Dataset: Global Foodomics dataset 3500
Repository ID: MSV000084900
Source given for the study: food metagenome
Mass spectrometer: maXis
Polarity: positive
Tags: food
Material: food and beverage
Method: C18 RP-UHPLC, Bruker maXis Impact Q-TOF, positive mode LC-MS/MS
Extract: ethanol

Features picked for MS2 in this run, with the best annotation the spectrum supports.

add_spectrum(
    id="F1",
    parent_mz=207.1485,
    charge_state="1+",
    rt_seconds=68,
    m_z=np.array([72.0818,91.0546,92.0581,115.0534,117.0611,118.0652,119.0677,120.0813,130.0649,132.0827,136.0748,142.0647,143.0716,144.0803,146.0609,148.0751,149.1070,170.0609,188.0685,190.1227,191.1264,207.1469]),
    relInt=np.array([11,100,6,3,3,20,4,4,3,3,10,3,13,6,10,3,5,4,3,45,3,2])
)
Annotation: Likely formula C12H18N2O ([M+H]+, ion C12H19N2O+).
Candidates for C12H18N2O [M+H]+, with the chance of each: N-(4-aminobutyl)-2-phenylacetamide, NCCCCNC(=O)Cc1ccccc1 (in silico) 0.21; none of these 0.79

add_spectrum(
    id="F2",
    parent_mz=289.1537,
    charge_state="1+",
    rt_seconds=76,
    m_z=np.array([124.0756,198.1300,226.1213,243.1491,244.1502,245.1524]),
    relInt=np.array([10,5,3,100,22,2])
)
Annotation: Likely formula C16H20N2O3 ([M+H]+, ion C16H21N2O3+).

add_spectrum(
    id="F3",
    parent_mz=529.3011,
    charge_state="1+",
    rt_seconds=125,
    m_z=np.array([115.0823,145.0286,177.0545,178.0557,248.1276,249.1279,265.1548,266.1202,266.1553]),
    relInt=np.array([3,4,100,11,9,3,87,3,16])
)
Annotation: Composition C28H41N4O6+; not identified further.
